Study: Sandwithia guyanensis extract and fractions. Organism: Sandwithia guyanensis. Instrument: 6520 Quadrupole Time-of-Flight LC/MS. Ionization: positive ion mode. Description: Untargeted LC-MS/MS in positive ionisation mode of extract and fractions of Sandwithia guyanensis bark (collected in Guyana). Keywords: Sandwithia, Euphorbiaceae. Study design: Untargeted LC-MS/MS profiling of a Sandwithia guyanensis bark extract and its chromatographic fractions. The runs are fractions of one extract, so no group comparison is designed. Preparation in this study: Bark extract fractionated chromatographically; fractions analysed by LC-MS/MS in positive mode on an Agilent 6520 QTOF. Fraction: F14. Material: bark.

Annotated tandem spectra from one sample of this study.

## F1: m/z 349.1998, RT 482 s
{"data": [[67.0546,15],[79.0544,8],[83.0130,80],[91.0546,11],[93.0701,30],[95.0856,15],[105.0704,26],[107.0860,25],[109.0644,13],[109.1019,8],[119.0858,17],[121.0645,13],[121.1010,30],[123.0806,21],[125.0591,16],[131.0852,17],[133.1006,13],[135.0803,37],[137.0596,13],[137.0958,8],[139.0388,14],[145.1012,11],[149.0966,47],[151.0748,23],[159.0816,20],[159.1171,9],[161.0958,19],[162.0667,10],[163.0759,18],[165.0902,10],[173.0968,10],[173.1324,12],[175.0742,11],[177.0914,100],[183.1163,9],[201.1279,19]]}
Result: C20H29O5+; most likely C20H28O5 as [M+H]+. No structure assigned.
Peak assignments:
- 201.1279: C14H17O+
- 183.1163: C14H15+
- 177.0914: C11H13O2+
- 173.1324: C13H17+
- 173.0968: C12H13O+
- 165.0902: C10H13O2+
- 163.0759: C10H11O2+
- 161.0958: C11H13O+
- 159.1171: C12H15+
- 151.0748: C9H11O2+
- 149.0966: C10H13O+
- 145.1012: C11H13+
- 139.0388: C7H7O3+
- 137.0958: C9H13O+
- 137.0596: C8H9O2+
- 135.0803: C9H11O+
- 133.1006: C10H13+
- 131.0852: C10H11+
- 125.0591: C7H9O2+
- 123.0806: C8H11O+
- 121.1010: C9H13+
- 121.0645: C8H9O+
- 119.0858: C9H11+
- 109.1019: C8H13+
- 109.0644: C7H9O+
- 107.0860: C8H11+
- 105.0704: C8H9+
- 95.0856: C7H11+
- 93.0701: C7H9+
- 91.0546: C7H7+
- 83.0130: C4H3O2+
- 79.0544: C6H7+
- 67.0546: C5H7+

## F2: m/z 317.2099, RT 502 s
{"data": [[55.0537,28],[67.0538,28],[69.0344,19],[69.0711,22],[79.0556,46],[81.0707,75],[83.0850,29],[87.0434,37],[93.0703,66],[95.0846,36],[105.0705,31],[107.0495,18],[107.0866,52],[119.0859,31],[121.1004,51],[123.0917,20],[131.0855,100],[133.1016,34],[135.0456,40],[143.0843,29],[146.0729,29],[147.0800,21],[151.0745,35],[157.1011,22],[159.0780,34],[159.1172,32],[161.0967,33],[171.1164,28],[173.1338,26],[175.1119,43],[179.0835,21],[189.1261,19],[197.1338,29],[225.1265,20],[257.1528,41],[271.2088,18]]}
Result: C20H29O3+; most likely C20H28O3 as [M+H]+. No structure assigned.
Peak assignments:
- 257.1528: C17H21O2+
- 175.1119: C12H15O+
- 171.1164: C13H15+
- 161.0967: C11H13O+
- 159.1172: C12H15+
- 157.1011: C12H13+
- 151.0745: C9H11O2+
- 147.0800: C10H11O+
- 146.0729: C10H10O+•
- 133.1016: C10H13+
- 131.0855: C10H11+
- 121.1004: C9H13+
- 119.0859: C9H11+
- 107.0866: C8H11+
- 107.0495: C7H7O+
- 105.0705: C8H9+
- 95.0846: C7H11+
- 93.0703: C7H9+
- 87.0434: C4H7O2+
- 83.0850: C6H11+
- 81.0707: C6H9+
- 69.0344: C4H5O+
- 67.0538: C5H7+
- 55.0537: C4H7+
Chance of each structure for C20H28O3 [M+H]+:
- CC(C)c1ccc2c(c1)C(O)CC1C(C)(C(=O)O)CCCC21C, p=15%
- hydroxyretinoate, CC(C=CC1=C(C)C(O)CCC1(C)C)=CC=CC(C)=CC(=O)O, p=7%
- 5,6-epoxyretinoate, CC(C=CC12OC1(C)CCCC2(C)C)=CC=CC(C)=CC(=O)O, p=5%
- CC1=CCCC2(C)OC2CCC(C)=CC2OC(=O)C(C)=C2CC1, p=4%
- something else, p=69%

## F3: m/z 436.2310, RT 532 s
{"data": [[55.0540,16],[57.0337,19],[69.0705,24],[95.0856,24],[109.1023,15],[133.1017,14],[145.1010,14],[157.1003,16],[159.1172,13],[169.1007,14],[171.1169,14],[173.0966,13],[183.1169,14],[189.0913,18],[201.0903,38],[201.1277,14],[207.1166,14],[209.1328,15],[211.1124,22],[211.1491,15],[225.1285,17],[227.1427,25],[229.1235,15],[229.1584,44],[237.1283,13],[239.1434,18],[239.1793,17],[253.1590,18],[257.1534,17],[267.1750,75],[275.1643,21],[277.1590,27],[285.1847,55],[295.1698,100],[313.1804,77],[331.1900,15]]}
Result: C23H34NO7+; most likely C23H30O7 as [M+NH4]+. No structure assigned.
Peak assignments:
- 331.1900: C20H27O4+
- 313.1804: C20H25O3+
- 295.1698: C20H23O2+
- 285.1847: C19H25O2+
- 277.1590: C20H21O+
- 275.1643: C17H23O3+
- 267.1750: C19H23O+
- 257.1534: C17H21O2+
- 253.1590: C18H21O+
- 239.1793: C18H23+
- 239.1434: C17H19O+
- 237.1283: C17H17O+
- 229.1584: C16H21O+
- 229.1235: C15H17O2+
- 227.1427: C16H19O+
- 225.1285: C16H17O+
- 211.1491: C16H19+
- 211.1124: C15H15O+
- 209.1328: C16H17+
- 207.1166: C16H15+
- 201.1277: C14H17O+
- 201.0903: C13H13O2+
- 189.0913: C12H13O2+
- 183.1169: C14H15+
- 173.0966: C12H13O+
- 171.1169: C13H15+
- 169.1007: C13H13+
- 159.1172: C12H15+
- 157.1003: C12H13+
- 145.1010: C11H13+
- 133.1017: C10H13+
- 95.0856: C7H11+
- 69.0705: C5H9+
- 57.0337: C3H5O+
- 55.0540: C4H7+

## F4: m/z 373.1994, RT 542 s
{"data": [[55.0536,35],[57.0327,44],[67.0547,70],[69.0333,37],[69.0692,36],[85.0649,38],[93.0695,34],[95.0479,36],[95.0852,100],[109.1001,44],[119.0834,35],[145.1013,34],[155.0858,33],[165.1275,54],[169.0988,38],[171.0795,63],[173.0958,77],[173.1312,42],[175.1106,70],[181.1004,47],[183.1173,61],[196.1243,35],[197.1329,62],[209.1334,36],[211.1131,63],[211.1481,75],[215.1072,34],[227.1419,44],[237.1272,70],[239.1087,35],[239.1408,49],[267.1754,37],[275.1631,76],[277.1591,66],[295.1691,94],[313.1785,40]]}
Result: Composition C22H29O5+; not identified further.
Peak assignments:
- 313.1785: C20H25O3+
- 295.1691: C20H23O2+
- 277.1591: C20H21O+
- 275.1631: C17H23O3+
- 267.1754: C19H23O+
- 237.1272: C17H17O+
- 215.1072: C14H15O2+
- 211.1481: C16H19+
- 209.1334: C16H17+
- 197.1329: C15H17+
- 196.1243: C15H16+•
- 183.1173: C14H15+
- 181.1004: C14H13+
- 173.0958: C12H13O+
- 171.0795: C12H11O+
- 165.1275: C11H17O+
- 155.0858: C12H11+
- 145.1013: C11H13+
- 95.0852: C7H11+
- 93.0695: C7H9+
- 85.0649: C5H9O+
- 69.0692: C5H9+
- 69.0333: C4H5O+
- 67.0547: C5H7+
- 57.0327: C3H5O+
- 55.0536: C4H7+

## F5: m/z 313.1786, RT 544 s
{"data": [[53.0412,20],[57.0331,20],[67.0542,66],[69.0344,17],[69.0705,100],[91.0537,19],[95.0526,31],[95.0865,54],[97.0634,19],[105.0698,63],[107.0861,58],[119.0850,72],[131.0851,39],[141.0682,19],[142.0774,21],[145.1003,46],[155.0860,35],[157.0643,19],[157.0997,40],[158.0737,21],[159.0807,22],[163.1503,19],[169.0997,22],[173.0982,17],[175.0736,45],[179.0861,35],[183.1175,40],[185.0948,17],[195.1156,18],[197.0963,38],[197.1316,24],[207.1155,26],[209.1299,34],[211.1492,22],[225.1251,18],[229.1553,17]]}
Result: Composition C20H25O3+; not identified further.
Peak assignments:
- 211.1492: C16H19+
- 197.0963: C14H13O+
- 183.1175: C14H15+
- 179.0861: C14H11+
- 159.0807: C11H11O+
- 157.0643: C11H9O+
- 155.0860: C12H11+
- 145.1003: C11H13+
- 142.0774: C11H10+•
- 131.0851: C10H11+
- 119.0850: C9H11+
- 107.0861: C8H11+
- 105.0698: C8H9+
- 95.0865: C7H11+
- 91.0537: C7H7+
- 69.0705: C5H9+
- 69.0344: C4H5O+
- 67.0542: C5H7+
- 57.0331: C3H5O+

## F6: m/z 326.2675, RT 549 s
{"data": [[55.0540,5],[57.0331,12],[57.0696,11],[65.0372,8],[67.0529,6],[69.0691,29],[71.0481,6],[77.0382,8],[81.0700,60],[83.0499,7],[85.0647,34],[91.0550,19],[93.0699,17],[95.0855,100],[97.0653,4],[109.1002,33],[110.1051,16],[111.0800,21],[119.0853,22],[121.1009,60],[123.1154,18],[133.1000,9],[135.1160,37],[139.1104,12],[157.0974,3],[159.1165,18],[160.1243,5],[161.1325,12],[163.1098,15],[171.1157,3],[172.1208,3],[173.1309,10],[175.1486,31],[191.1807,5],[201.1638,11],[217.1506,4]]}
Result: Composition C19H36NO3+; not identified further.
Peak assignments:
- 175.1486: C13H19+
- 161.1325: C12H17+
- 159.1165: C12H15+
- 135.1160: C10H15+
- 121.1009: C9H13+
- 119.0853: C9H11+
- 111.0800: C7H11O+
- 109.1002: C8H13+
- 97.0653: C6H9O+
- 95.0855: C7H11+
- 93.0699: C7H9+
- 91.0550: C7H7+
- 85.0647: C5H9O+
- 83.0499: C5H7O+
- 81.0700: C6H9+
- 77.0382: C6H5+
- 69.0691: C5H9+
- 57.0696: C4H9+
- 57.0331: C3H5O+
- 55.0540: C4H7+

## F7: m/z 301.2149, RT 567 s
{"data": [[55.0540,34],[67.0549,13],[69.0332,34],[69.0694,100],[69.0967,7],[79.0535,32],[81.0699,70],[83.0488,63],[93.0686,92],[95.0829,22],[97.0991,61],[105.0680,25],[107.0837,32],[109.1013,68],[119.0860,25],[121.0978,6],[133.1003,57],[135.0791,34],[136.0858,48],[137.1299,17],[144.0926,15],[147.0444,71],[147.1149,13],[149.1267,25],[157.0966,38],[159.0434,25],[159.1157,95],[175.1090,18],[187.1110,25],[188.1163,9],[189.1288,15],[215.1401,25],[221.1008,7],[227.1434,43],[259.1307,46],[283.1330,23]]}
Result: Composition C20H29O2+; not identified further.
Peak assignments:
- 227.1434: C16H19O+
- 187.1110: C13H15O+
- 159.0434: C10H7O2+
- 147.0444: C9H7O2+
- 144.0926: C11H12+•
- 133.1003: C10H13+
- 119.0860: C9H11+
- 109.1013: C8H13+
- 83.0488: C5H7O+
- 81.0699: C6H9+
- 79.0535: C6H7+
- 69.0694: C5H9+
- 69.0332: C4H5O+
- 67.0549: C5H7+
- 55.0540: C4H7+

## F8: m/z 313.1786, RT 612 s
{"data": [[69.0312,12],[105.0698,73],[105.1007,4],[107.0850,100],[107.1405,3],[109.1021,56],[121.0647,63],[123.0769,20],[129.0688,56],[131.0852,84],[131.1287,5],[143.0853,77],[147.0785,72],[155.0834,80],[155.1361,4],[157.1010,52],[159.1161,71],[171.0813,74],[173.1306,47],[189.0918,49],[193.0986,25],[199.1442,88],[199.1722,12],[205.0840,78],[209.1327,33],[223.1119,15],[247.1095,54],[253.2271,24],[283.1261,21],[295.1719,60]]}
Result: Composition C20H25O3+; not identified further.
Peak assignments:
- 223.1119: C16H15O+
- 209.1327: C16H17+
- 189.0918: C12H13O2+
- 171.0813: C12H11O+
- 159.1161: C12H15+
- 157.1010: C12H13+
- 143.0853: C11H11+
- 131.0852: C10H11+
- 121.0647: C8H9O+
- 109.1021: C8H13+
- 107.0850: C8H11+
- 105.0698: C8H9+

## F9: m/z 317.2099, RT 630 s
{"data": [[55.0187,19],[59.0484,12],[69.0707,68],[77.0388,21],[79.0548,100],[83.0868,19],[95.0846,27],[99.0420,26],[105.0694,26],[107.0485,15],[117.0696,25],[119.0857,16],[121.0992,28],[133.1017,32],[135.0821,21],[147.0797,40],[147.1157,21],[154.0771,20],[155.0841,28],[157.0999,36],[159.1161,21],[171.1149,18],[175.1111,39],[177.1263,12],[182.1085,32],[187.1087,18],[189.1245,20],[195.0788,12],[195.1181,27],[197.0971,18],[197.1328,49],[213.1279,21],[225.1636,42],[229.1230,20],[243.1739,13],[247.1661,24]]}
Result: Composition C20H29O3+; not identified further.
Peak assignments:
- 243.1739: C17H23O+
- 229.1230: C15H17O2+
- 225.1636: C17H21+
- 213.1279: C15H17O+
- 197.1328: C15H17+
- 182.1085: C14H14+•
- 175.1111: C12H15O+
- 159.1161: C12H15+
- 154.0771: C12H10+•
- 147.0797: C10H11O+
- 133.1017: C10H13+
- 119.0857: C9H11+
- 117.0696: C9H9+
- 107.0485: C7H7O+
- 105.0694: C8H9+
- 95.0846: C7H11+
- 79.0548: C6H7+
- 77.0388: C6H5+
- 69.0707: C5H9+
- 59.0484: C3H7O+
- 55.0187: C3H3O+
Chance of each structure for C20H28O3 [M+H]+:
- hydroxyretinoate, CC(C=CC1=C(C)C(O)CCC1(C)C)=CC=CC(C)=CC(=O)O, p=9%
- 18-hydroxyretinoate, CC(C=CC1=C(CO)CCCC1(C)C)=CC=CC(C)=CC(=O)O, p=8%
- something else, p=83%

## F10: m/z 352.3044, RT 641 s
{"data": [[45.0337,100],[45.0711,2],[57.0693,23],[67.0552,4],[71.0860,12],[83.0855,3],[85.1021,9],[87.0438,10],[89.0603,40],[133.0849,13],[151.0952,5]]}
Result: C18H42NO5+; most likely C18H38O5 as [M+NH4]+. No structure assigned. Likely class: Organooxygen compounds.
Peak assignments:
- 87.0438: C4H7O2+
- 85.1021: C6H13+
- 71.0860: C5H11+
- 57.0693: C4H9+
- 45.0337: C2H5O+
Chance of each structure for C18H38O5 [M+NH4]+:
- 2-[2-[2-(2-decoxyethoxy)ethoxy]ethoxy]ethanol, CCCCCCCCCCOCCOCCOCCOCCO, p=48%
- 2-[2-[2-(2-decan-2-yloxyethoxy)ethoxy]ethoxy]ethanol, CCCCCCCCC(C)OCCOCCOCCOCCO, p=5%
- something else, p=47%

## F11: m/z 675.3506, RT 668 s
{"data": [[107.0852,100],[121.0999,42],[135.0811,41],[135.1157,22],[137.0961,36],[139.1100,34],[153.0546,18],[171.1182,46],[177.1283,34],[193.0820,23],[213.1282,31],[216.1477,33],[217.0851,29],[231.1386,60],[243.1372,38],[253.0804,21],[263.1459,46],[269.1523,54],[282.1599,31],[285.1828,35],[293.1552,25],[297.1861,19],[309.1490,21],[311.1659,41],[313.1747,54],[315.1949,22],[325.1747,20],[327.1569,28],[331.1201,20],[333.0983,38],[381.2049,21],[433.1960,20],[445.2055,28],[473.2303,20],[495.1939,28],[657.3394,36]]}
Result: Best formula C34H43FN10O4 as [M+H]+; not identified further.
Peak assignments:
- 657.3394: C34H42FN10O3+
- 293.1552: C17H22FO3+
- 263.1459: C8H19N6O4+
- 171.1182: C10H16FO+
- 153.0546: C8H9O3+
- 137.0961: C9H13O+
- 107.0852: C8H11+

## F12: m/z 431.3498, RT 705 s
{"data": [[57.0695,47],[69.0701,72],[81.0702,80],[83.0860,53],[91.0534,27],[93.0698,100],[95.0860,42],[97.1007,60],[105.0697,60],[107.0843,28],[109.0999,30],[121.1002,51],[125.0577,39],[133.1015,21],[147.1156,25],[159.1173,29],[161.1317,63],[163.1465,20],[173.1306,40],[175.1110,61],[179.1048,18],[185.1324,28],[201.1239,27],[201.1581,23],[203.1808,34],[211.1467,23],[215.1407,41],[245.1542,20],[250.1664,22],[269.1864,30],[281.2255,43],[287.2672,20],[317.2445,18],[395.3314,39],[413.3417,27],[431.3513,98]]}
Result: Composition C28H47O3+; not identified further.
Peak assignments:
- 431.3513: C28H47O3+ precursor
- 413.3417: C28H45O2+
- 395.3314: C28H43O+
- 245.1542: C16H21O2+
- 185.1324: C14H17+
- 175.1110: C12H15O+
- 161.1317: C12H17+
- 159.1173: C12H15+
- 133.1015: C10H13+
- 105.0697: C8H9+
- 97.1007: C7H13+
- 95.0860: C7H11+
- 93.0698: C7H9+
- 91.0534: C7H7+
- 83.0860: C6H11+
- 81.0702: C6H9+
- 69.0701: C5H9+
- 57.0695: C4H9+

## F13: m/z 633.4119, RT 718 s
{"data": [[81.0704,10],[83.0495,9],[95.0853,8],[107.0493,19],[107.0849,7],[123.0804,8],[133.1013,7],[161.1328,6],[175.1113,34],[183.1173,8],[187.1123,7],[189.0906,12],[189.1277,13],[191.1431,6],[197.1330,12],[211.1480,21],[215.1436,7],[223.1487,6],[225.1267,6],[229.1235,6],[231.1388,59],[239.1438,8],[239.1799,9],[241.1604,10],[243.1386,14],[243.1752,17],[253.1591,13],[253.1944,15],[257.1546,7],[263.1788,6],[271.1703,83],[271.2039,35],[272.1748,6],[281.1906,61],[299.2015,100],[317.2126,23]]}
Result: Composition C40H57O6+; not identified further.
Peak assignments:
- 317.2126: C20H29O3+
- 299.2015: C20H27O2+
- 281.1906: C20H25O+
- 271.1703: C18H23O2+
- 263.1788: C20H23+
- 257.1546: C17H21O2+
- 253.1944: C19H25+
- 253.1591: C18H21O+
- 243.1752: C17H23O+
- 243.1386: C16H19O2+
- 239.1799: C18H23+
- 239.1438: C17H19O+
- 231.1388: C15H19O2+
- 225.1267: C16H17O+
- 223.1487: C17H19+
- 215.1436: C15H19O+
- 211.1480: C16H19+
- 197.1330: C15H17+
- 191.1431: C13H19O+
- 189.1277: C13H17O+
- 189.0906: C12H13O2+
- 187.1123: C13H15O+
- 183.1173: C14H15+
- 175.1113: C12H15O+
- 161.1328: C12H17+
- 133.1013: C10H13+
- 123.0804: C8H11O+
- 107.0849: C8H11+
- 107.0493: C7H7O+
- 95.0853: C7H11+
- 83.0495: C5H7O+
- 81.0704: C6H9+

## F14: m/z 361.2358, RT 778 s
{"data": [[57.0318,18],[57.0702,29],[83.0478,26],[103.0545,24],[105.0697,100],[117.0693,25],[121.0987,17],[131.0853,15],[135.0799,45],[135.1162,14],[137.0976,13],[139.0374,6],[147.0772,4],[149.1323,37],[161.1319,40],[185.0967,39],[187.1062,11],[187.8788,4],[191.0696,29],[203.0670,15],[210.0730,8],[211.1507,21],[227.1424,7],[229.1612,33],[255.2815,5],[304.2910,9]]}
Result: Composition C22H33O4+; not identified further.
Peak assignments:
- 227.1424: C16H19O+
- 191.0696: C11H11O3+
- 185.0967: C13H13O+
- 161.1319: C12H17+
- 149.1323: C11H17+
- 135.1162: C10H15+
- 135.0799: C9H11O+
- 131.0853: C10H11+
- 117.0693: C9H9+
- 105.0697: C8H9+
- 103.0545: C8H7+
- 57.0702: C4H9+
Chance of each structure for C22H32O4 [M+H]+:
- CC(=O)OC1CC(C)=CCC2(C)CC(=O)C(=C(C)C)C2CCC2(C)OC12, p=13%
- CC(=O)OCC12CCCC(C)(CO)C1CCC1(C)c3cocc3CCC12, p=7%
- something else, p=80%

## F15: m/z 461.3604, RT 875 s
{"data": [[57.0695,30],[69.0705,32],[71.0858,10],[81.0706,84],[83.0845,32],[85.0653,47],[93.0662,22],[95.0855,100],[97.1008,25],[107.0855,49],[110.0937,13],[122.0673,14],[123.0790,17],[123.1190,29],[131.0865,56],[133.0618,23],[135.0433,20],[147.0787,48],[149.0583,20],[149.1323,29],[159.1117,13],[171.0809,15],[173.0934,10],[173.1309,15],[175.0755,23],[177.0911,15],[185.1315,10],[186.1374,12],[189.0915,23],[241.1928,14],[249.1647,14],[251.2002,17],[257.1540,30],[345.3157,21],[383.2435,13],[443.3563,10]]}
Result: Composition C29H49O4+; not identified further.
Peak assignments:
- 345.3157: C24H41O+
- 251.2002: C16H27O2+
- 249.1647: C19H21+
- 189.0915: C12H13O2+
- 177.0911: C11H13O2+
- 175.0755: C11H11O2+
- 171.0809: C12H11O+
- 149.1323: C11H17+
- 135.0433: C8H7O2+
- 131.0865: C10H11+
- 107.0855: C8H11+
- 97.1008: C7H13+
- 95.0855: C7H11+
- 85.0653: C5H9O+
- 81.0706: C6H9+
- 71.0858: C5H11+
- 69.0705: C5H9+
- 57.0695: C4H9+

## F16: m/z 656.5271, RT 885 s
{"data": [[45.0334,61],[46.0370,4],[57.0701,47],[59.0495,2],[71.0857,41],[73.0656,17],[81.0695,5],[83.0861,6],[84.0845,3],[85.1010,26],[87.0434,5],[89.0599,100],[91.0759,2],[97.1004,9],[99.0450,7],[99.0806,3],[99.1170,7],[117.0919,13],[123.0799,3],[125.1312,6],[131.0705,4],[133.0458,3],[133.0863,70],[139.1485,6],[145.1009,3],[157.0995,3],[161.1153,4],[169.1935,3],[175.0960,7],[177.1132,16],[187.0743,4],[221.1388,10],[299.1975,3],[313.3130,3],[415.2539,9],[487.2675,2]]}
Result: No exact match. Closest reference: Polidocanol, CCCCCCCCCCCCOCCOCCOCCOCCOCCOCCOCCOCCOCCO ([M+NH4]+ 600.4681), shifted by +56.0626 (+C4H8). That gives C34H70O10 ([M+NH4]+). Reads as C4H8 more (longer chain). The formula is firmer than the structure.
Peak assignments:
- 415.2539: C18H39O10+
- 175.0960: C8H15O4+
- 139.1485: C10H19+
- 131.0705: C6H11O3+
- 117.0919: C6H13O2+
- 99.1170: C7H15+
- 97.1004: C7H13+
- 91.0759: C4H11O2+
- 87.0434: C4H7O2+
- 85.1010: C6H13+
- 83.0861: C6H11+
- 73.0656: C4H9O+
- 71.0857: C5H11+
- 57.0701: C4H9+
- 45.0334: C2H5O+

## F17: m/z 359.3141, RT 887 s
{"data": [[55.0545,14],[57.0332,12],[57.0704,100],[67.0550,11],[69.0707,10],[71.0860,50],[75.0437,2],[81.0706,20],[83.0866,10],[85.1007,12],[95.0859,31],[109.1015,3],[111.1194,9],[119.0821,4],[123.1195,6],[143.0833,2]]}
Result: Lipid MG 18:0 (C21H42O4, [M+H]+), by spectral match. Belongs to monoacylglycerol.
Peak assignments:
- 109.1015: C8H13+
- 95.0859: C7H11+
- 85.1007: C6H13+
- 81.0706: C6H9+
- 75.0437: C3H7O2+
- 71.0860: C5H11+
- 69.0707: C5H9+
- 67.0550: C5H7+
- 57.0704: C4H9+
- 57.0332: C3H5O+
- 55.0545: C4H7+

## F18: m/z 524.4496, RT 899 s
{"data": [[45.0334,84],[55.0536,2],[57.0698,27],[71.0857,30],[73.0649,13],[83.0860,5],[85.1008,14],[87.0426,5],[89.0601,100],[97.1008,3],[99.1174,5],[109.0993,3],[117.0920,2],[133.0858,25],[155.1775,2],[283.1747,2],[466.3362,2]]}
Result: C28H62NO7+; most likely C28H58O7 as [M+NH4]+. No structure assigned.
Peak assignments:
- 99.1174: C7H15+
- 85.1008: C6H13+
- 83.0860: C6H11+
- 73.0649: C4H9O+
- 71.0857: C5H11+
- 57.0698: C4H9+
- 45.0334: C2H5O+
Chance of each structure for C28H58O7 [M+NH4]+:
- CCCCCCCCCCCCCCCCOCCOCCOCCOCCOCCOCCO, p=47%
- something else, p=53%
